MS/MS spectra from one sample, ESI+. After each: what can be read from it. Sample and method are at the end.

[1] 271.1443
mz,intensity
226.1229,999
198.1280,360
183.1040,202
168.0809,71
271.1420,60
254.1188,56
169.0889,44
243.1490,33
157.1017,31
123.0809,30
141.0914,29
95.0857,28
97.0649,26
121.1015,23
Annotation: C16H19N2O2+; most likely C16H18N2O2 as [M+H]+. No structure assigned. Retention time: 6.5 min.
Peak formulas, by exact mass: m/z 168.0809 C12H10N+; m/z 183.1040 C13H13N+•; m/z 198.1280 C14H16N+; m/z 226.1229 C15H16NO+; m/z 271.1420 C16H19N2O2+ precursor
Possible structures for C16H18N2O2 [M+H]+ (probability): CC1=CC(C)(C)N2C(=O)C(NC=O)c3cc(C)cc1c32, p=0.07; CC(=CCc1ccc2c(c1)NC(=O)C2=C(C)C)C(N)=O, p=0.07; CC1=CC(C)(C)N2C(=O)C(NC=O)c3c(C)ccc1c32, p=0.07; none of these, p=0.79

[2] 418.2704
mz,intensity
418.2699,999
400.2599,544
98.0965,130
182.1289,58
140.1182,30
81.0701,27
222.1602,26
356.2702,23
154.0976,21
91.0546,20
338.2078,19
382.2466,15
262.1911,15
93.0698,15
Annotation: C23H36N3O4+; most likely C23H35N3O4 as [M+H]+. No structure assigned. Retention time: 6.6 min.
Peak formulas, by exact mass: m/z 81.0701 C6H9+; m/z 98.0965 C6H12N+; m/z 140.1182 C7H14N3+; m/z 182.1289 C9H16N3O+; m/z 222.1602 C12H20N3O+; m/z 356.2702 C22H34N3O+; m/z 400.2599 C23H34N3O3+; m/z 418.2699 C23H36N3O4+ precursor

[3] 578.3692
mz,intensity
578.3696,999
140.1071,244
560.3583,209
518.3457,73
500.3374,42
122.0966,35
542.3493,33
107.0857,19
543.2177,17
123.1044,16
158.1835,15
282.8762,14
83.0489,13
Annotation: Tentative composition C32H52NO8+. Retention time: 6.7 min.
Peak formulas, by exact mass: m/z 83.0489 C5H7O+; m/z 107.0857 C8H11+; m/z 122.0966 C8H12N+; m/z 140.1071 C8H14NO+; m/z 500.3374 C30H46NO5+; m/z 542.3493 C32H48NO6+; m/z 560.3583 C32H50NO7+; m/z 578.3696 C32H52NO8+ precursor

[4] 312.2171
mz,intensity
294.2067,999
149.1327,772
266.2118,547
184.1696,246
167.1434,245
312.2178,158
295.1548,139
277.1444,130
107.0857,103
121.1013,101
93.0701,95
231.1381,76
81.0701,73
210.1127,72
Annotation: Ion formula C17H30NO4+; adduct and structure open. Retention time: 6.9 min.
Peak formulas, by exact mass: m/z 81.0701 C6H9+; m/z 93.0701 C7H9+; m/z 107.0857 C8H11+; m/z 121.1013 C9H13+; m/z 149.1327 C11H17+; m/z 167.1434 C11H19O+; m/z 184.1696 C11H22NO+; m/z 210.1127 C11H16NO3+; m/z 231.1381 C15H19O2+; m/z 266.2118 C16H28NO2+; m/z 294.2067 C17H28NO3+; m/z 312.2178 C17H30NO4+ precursor

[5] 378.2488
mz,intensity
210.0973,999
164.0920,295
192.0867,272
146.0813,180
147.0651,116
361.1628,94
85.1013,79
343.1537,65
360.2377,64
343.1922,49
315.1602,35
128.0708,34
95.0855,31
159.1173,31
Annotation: Ion formula C18H36NO7+; adduct and structure open. Retention time: 7.2 min.
Peak formulas, by exact mass: m/z 85.1013 C6H13+; m/z 146.0813 C6H12NO3+; m/z 147.0651 C6H11O4+; m/z 164.0920 C6H14NO4+; m/z 192.0867 C7H14NO5+; m/z 210.0973 C7H16NO6+; m/z 360.2377 C18H34NO6+

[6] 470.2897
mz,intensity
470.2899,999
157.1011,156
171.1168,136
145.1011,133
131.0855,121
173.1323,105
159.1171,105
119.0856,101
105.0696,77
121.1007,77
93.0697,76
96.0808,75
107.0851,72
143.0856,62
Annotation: Ion formula C28H40NO5+; adduct and structure open. Retention time: 7.4 min.
Peak formulas, by exact mass: m/z 93.0697 C7H9+; m/z 96.0808 C6H10N+; m/z 105.0696 C8H9+; m/z 107.0851 C8H11+; m/z 119.0856 C9H11+; m/z 121.1007 C9H13+; m/z 131.0855 C10H11+; m/z 143.0856 C11H11+; m/z 145.1011 C11H13+; m/z 157.1011 C12H13+; m/z 159.1171 C12H15+; m/z 171.1168 C13H15+; m/z 173.1323 C13H17+; m/z 470.2899 C28H40NO5+ precursor

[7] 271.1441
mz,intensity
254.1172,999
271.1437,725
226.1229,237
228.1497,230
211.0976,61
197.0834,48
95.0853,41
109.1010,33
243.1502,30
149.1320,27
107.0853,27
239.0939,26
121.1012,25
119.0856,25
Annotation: C16H19N2O2+; most likely C16H18N2O2 as [M+H]+. No structure assigned. Retention time: 7.7 min.
Peak formulas, by exact mass: m/z 95.0853 C7H11+; m/z 226.1229 C15H16NO+; m/z 254.1172 C16H16NO2+; m/z 271.1437 C16H19N2O2+ precursor

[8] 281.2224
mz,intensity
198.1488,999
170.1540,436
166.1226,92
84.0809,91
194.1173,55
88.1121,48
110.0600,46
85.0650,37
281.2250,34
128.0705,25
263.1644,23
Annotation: Ion formula C16H29N2O2+; adduct and structure open. Retention time: 8.0 min.
Peak formulas, by exact mass: m/z 84.0809 C5H10N+; m/z 88.1121 C5H14N+; m/z 110.0600 C6H8NO+; m/z 166.1226 C10H16NO+; m/z 170.1540 C10H20NO+; m/z 194.1173 C11H16NO2+; m/z 198.1488 C11H20NO2+; m/z 281.2250 C16H29N2O2+ precursor

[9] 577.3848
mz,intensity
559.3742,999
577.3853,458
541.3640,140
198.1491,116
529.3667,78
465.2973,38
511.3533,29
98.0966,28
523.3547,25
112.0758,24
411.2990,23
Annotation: Tentative composition C32H53N2O7+. Retention time: 8.2 min.
Peak formulas, by exact mass: m/z 198.1491 C11H20NO2+; m/z 541.3640 C32H49N2O5+; m/z 559.3742 C32H51N2O6+; m/z 577.3853 C32H53N2O7+ precursor

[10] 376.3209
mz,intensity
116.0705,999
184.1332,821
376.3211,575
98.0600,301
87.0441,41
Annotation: C24H42NO2+; most likely C24H41NO2 as [M+H]+. No structure assigned. Retention time: 9.5 min.
Peak formulas, by exact mass: m/z 87.0441 C4H7O2+; m/z 98.0600 C5H8NO+; m/z 116.0705 C5H10NO2+; m/z 184.1332 C10H18NO2+; m/z 376.3211 C24H42NO2+ precursor

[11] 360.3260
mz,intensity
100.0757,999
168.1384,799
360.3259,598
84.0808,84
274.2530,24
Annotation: Ion formula C24H42NO+; adduct and structure open. Likely class: Prenol lipids. Retention time: 9.7 min.
Peak formulas, by exact mass: m/z 84.0808 C5H10N+; m/z 100.0757 C5H10NO+; m/z 168.1384 C10H18NO+; m/z 360.3259 C24H42NO+ precursor

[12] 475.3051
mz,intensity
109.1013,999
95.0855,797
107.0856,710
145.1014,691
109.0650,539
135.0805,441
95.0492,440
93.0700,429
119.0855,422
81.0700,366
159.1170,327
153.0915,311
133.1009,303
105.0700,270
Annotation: Ion formula C28H43O6+; adduct and structure open. Retention time: 9.7 min.
Peak formulas, by exact mass: m/z 81.0700 C6H9+; m/z 93.0700 C7H9+; m/z 95.0492 C6H7O+; m/z 95.0855 C7H11+; m/z 105.0700 C8H9+; m/z 107.0856 C8H11+; m/z 109.0650 C7H9O+; m/z 109.1013 C8H13+; m/z 119.0855 C9H11+; m/z 133.1009 C10H13+; m/z 135.0805 C9H11O+; m/z 145.1014 C11H13+; m/z 153.0915 C9H13O2+; m/z 159.1170 C12H15+
Possible structures for C28H42O6 [M+H]+ (probability): Ambruticin, CCC1OC(C(C)=CC(C)C=CC2C(C)C2C=CC2OC(CC(=O)O)CC(O)C2O)CC=C1C, p=0.34; none of these, p=0.66

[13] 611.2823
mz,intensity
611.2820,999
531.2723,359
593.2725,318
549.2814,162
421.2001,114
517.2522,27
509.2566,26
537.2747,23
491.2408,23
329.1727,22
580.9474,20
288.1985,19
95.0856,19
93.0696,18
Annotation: C32H44NaO10+; most likely C32H44O10 as [M+Na]+. No structure assigned. Likely class: Macrolides and analogues. Retention time: 9.7 min.
Peak formulas, by exact mass: m/z 93.0696 C7H9+; m/z 95.0856 C7H11+; m/z 329.1727 C18H26NaO4+; m/z 421.2001 C26H29O5+; m/z 491.2408 C28H36NaO6+; m/z 531.2723 C31H40NaO6+; m/z 549.2814 C31H42NaO7+; m/z 593.2725 C32H42NaO9+; m/z 611.2820 C32H44NaO10+ precursor

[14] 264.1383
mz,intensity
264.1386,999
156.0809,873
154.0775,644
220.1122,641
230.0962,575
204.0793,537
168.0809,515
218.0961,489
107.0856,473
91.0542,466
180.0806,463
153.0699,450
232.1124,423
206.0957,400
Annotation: C18H18NO+ fits the precursor and fragments; [M+H]+ of C18H17NO. Structure not assigned. Retention time: 9.7 min.
Peak formulas, by exact mass: m/z 91.0542 C7H7+; m/z 107.0856 C8H11+; m/z 153.0699 C12H9+; m/z 154.0775 C12H10+•; m/z 156.0809 C11H10N+; m/z 168.0809 C12H10N+; m/z 180.0806 C13H10N+; m/z 206.0957 C15H12N+; m/z 218.0961 C16H12N+; m/z 220.1122 C16H14N+; m/z 230.0962 C17H12N+; m/z 232.1124 C17H14N+; m/z 264.1386 C18H18NO+ precursor

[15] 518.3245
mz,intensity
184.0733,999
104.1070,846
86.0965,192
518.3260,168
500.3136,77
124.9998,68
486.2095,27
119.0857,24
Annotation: Lipid: LPC 18:3 (C26H48NO7P, [M+H]+). The chain is known only by its carbons and double bonds. Retention time: 9.8 min.
Peak formulas, by exact mass: m/z 86.0965 C5H12N+; m/z 104.1070 C5H14NO+; m/z 124.9998 C2H6O4P+; m/z 184.0733 C5H15NO4P+; m/z 500.3136 C26H47NO6P+; m/z 518.3260 C26H49NO7P+ precursor

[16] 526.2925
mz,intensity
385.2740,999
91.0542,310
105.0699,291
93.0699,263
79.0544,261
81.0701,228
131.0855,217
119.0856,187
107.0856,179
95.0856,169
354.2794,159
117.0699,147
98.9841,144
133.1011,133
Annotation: Ion formula C27H45NO7P+; adduct and structure open. Likely class: Glycerophospholipids. Retention time: 10.0 min.
Peak formulas, by exact mass: m/z 79.0544 C6H7+; m/z 81.0701 C6H9+; m/z 91.0542 C7H7+; m/z 93.0699 C7H9+; m/z 95.0856 C7H11+; m/z 98.9841 H4O4P+; m/z 105.0699 C8H9+; m/z 107.0856 C8H11+; m/z 117.0699 C9H9+; m/z 119.0856 C9H11+; m/z 131.0855 C10H11+; m/z 133.1011 C10H13+; m/z 354.2794 C24H36NO+; m/z 385.2740 C25H37O3+

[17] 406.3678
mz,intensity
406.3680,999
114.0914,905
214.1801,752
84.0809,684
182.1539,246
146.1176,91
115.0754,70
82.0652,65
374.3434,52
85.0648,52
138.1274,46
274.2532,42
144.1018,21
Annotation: Tentative composition C26H48NO2+. Retention time: 10.0 min.
Peak formulas, by exact mass: m/z 82.0652 C5H8N+; m/z 84.0809 C5H10N+; m/z 85.0648 C5H9O+; m/z 114.0914 C6H12NO+; m/z 115.0754 C6H11O2+; m/z 138.1274 C9H16N+; m/z 146.1176 C7H16NO2+; m/z 182.1539 C11H20NO+; m/z 214.1801 C12H24NO2+; m/z 274.2532 C19H32N+; m/z 406.3680 C26H48NO2+ precursor

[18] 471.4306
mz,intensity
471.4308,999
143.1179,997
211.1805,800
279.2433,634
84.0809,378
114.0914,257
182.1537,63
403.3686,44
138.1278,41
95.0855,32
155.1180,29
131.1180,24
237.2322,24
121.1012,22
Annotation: C31H55N2O+; most likely C31H54N2O as [M+H]+. No structure assigned. Likely class: Prenol lipids. Retention time: 10.2 min.
Peak formulas, by exact mass: m/z 84.0809 C5H10N+; m/z 114.0914 C6H12NO+; m/z 138.1278 C9H16N+; m/z 143.1179 C7H15N2O+; m/z 182.1537 C11H20NO+; m/z 211.1805 C12H23N2O+; m/z 279.2433 C17H31N2O+; m/z 403.3686 C26H47N2O+; m/z 471.4308 C31H55N2O+ precursor

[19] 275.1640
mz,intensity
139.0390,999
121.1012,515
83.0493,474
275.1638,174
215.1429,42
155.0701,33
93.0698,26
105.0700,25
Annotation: Ion formula C17H23O3+; adduct and structure open. Retention time: 10.2 min.
Peak formulas, by exact mass: m/z 83.0493 C5H7O+; m/z 121.1012 C9H13+; m/z 139.0390 C7H7O3+; m/z 215.1429 C15H19O+; m/z 275.1638 C17H23O3+ precursor

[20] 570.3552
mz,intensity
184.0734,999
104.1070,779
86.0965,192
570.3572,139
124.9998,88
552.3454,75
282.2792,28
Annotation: [M+H]+ of LPC 22:5, C30H52NO7P (rule-based lipid annotation). Retention time: 10.3 min.
Peak formulas, by exact mass: m/z 86.0965 C5H12N+; m/z 104.1070 C5H14NO+; m/z 124.9998 C2H6O4P+; m/z 184.0734 C5H15NO4P+; m/z 552.3454 C30H51NO6P+; m/z 570.3572 C30H53NO7P+ precursor

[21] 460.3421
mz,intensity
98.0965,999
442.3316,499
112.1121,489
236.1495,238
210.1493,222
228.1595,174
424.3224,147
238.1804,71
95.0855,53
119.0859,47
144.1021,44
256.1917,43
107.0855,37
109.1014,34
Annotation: Ion formula C28H46NO4+; adduct and structure open. Retention time: 10.3 min.
Peak formulas, by exact mass: m/z 95.0855 C7H11+; m/z 98.0965 C6H12N+; m/z 112.1121 C7H14N+; m/z 119.0859 C9H11+; m/z 144.1021 C7H14NO2+; m/z 210.1493 C12H20NO2+; m/z 228.1595 C12H22NO3+; m/z 238.1804 C14H24NO2+; m/z 256.1917 C14H26NO3+; m/z 442.3316 C28H44NO3+

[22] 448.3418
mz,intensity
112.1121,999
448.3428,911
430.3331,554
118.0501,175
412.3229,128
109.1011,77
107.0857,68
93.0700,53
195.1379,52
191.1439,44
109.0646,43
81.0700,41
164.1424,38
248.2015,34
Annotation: Ion formula C27H46NO4+; adduct and structure open. Likely class: Steroids and steroid derivatives. Retention time: 10.3 min.
Peak formulas, by exact mass: m/z 81.0700 C6H9+; m/z 93.0700 C7H9+; m/z 107.0857 C8H11+; m/z 109.0646 C7H9O+; m/z 109.1011 C8H13+; m/z 112.1121 C7H14N+; m/z 118.0501 C4H8NO3+; m/z 191.1439 C13H19O+; m/z 195.1379 C12H19O2+; m/z 448.3428 C27H46NO4+ precursor

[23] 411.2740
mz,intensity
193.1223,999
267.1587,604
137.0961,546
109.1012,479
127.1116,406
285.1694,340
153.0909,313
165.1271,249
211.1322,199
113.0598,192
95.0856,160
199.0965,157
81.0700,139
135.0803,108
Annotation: Ion formula C23H39O6+; adduct and structure open. Retention time: 10.4 min.
Peak formulas, by exact mass: m/z 81.0700 C6H9+; m/z 95.0856 C7H11+; m/z 109.1012 C8H13+; m/z 113.0598 C6H9O2+; m/z 127.1116 C8H15O+; m/z 135.0803 C9H11O+; m/z 137.0961 C9H13O+; m/z 153.0909 C9H13O2+; m/z 165.1271 C11H17O+; m/z 193.1223 C12H17O2+; m/z 199.0965 C10H15O4+; m/z 211.1322 C12H19O3+; m/z 267.1587 C15H23O4+; m/z 285.1694 C15H25O5+

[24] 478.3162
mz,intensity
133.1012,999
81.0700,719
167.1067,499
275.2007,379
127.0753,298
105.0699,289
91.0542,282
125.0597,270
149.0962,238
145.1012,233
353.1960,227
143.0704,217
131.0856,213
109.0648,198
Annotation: Ion formula C27H44NO6+; adduct and structure open. Retention time: 10.4 min.
Peak formulas, by exact mass: m/z 81.0700 C6H9+; m/z 91.0542 C7H7+; m/z 105.0699 C8H9+; m/z 109.0648 C7H9O+; m/z 125.0597 C7H9O2+; m/z 127.0753 C7H11O2+; m/z 131.0856 C10H11+; m/z 133.1012 C10H13+; m/z 143.0704 C7H11O3+; m/z 145.1012 C11H13+; m/z 149.0962 C10H13O+; m/z 167.1067 C10H15O2+; m/z 275.2007 C18H27O2+; m/z 353.1960 C19H29O6+

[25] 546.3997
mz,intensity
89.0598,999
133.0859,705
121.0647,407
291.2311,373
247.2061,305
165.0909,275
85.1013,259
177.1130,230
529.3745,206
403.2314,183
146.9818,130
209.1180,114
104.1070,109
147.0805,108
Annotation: Ion formula C29H56NO8+; adduct and structure open. Likely class: Benzene and substituted derivatives. Retention time: 10.7 min.
Peak formulas, by exact mass: m/z 85.1013 C6H13+; m/z 121.0647 C8H9O+; m/z 147.0805 C10H11O+; m/z 165.0909 C10H13O2+; m/z 209.1180 C12H17O3+; m/z 247.2061 C17H27O+; m/z 291.2311 C19H31O2+; m/z 529.3745 C29H53O8+

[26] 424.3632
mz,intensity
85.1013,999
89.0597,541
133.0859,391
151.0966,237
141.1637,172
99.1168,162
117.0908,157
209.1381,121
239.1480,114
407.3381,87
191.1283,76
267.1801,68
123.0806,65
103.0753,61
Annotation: C22H50NO6+; most likely C22H46O6 as [M+NH4]+. No structure assigned. Likely class: Organooxygen compounds. Retention time: 10.9 min.
Peak formulas, by exact mass: m/z 85.1013 C6H13+; m/z 99.1168 C7H15+; m/z 103.0753 C5H11O2+; m/z 117.0908 C6H13O2+; m/z 123.0806 C8H11O+; m/z 141.1637 C10H21+; m/z 151.0966 C6H15O4+; m/z 191.1283 C9H19O4+; m/z 209.1381 C9H21O5+; m/z 239.1480 C10H23O6+; m/z 267.1801 C12H27O6+
Possible structures for C22H46O6 [M+NH4]+ (probability): CCCCCCCCCCOCC(C)OCC(C)OCCOCCOCCO (in silico), p=0.17; none of these, p=0.83

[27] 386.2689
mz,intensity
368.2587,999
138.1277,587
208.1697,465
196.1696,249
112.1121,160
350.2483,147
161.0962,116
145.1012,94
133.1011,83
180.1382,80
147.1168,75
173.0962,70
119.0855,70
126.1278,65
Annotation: Ion formula C24H36NO3+; adduct and structure open. Retention time: 11.0 min.
Peak formulas, by exact mass: m/z 112.1121 C7H14N+; m/z 119.0855 C9H11+; m/z 126.1278 C8H16N+; m/z 133.1011 C10H13+; m/z 138.1277 C9H16N+; m/z 145.1012 C11H13+; m/z 147.1168 C11H15+; m/z 161.0962 C11H13O+; m/z 173.0962 C12H13O+; m/z 180.1382 C11H18NO+; m/z 196.1696 C12H22NO+; m/z 208.1697 C13H22NO+; m/z 350.2483 C24H32NO+; m/z 368.2587 C24H34NO2+

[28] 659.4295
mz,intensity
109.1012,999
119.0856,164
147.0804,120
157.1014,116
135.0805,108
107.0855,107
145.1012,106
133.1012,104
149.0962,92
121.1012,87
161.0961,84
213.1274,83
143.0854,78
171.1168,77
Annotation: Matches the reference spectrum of Fucoxanthin. Formula C42H58O6, ion [M+H]+, structure C(=O)(CC12OC1(C)CC(O)CC2(C)C)C(C)=CC=CC(C)=CC=CC=C(C)C=CC=C(C)C=C=C1C(C)(C)CC(OC(C)=O)CC1(C)O. A positional isomer or stereoisomer could give the same spectrum. (Lipids and lipid-like molecules / Prenol lipids). Retention time: 11.0 min.
Peak formulas, by exact mass: m/z 107.0855 C8H11+; m/z 109.1012 C8H13+; m/z 119.0856 C9H11+; m/z 121.1012 C9H13+; m/z 133.1012 C10H13+; m/z 135.0805 C9H11O+; m/z 143.0854 C11H11+; m/z 145.1012 C11H13+; m/z 147.0804 C10H11O+; m/z 149.0962 C10H13O+; m/z 157.1014 C12H13+; m/z 161.0961 C11H13O+; m/z 171.1168 C13H15+; m/z 213.1274 C15H17O+

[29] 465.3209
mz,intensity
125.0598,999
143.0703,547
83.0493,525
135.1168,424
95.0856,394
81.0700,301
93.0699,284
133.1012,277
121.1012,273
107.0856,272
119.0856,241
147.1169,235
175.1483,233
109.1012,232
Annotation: Ion formula C27H45O6+; adduct and structure open. Retention time: 11.0 min.
Peak formulas, by exact mass: m/z 81.0700 C6H9+; m/z 83.0493 C5H7O+; m/z 93.0699 C7H9+; m/z 95.0856 C7H11+; m/z 107.0856 C8H11+; m/z 109.1012 C8H13+; m/z 119.0856 C9H11+; m/z 121.1012 C9H13+; m/z 125.0598 C7H9O2+; m/z 133.1012 C10H13+; m/z 135.1168 C10H15+; m/z 143.0703 C7H11O3+; m/z 147.1169 C11H15+; m/z 175.1483 C13H19+

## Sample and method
Source given for the study: environmental samples
MS platform: Q Exactive
Study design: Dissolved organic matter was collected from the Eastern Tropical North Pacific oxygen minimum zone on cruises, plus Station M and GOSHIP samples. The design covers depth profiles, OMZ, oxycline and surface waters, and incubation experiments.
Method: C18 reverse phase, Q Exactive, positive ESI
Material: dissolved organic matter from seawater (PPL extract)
Extract: solid phase extraction (PPL), methanol
Data set: Lab ETNP 2017 and 2018
Accession: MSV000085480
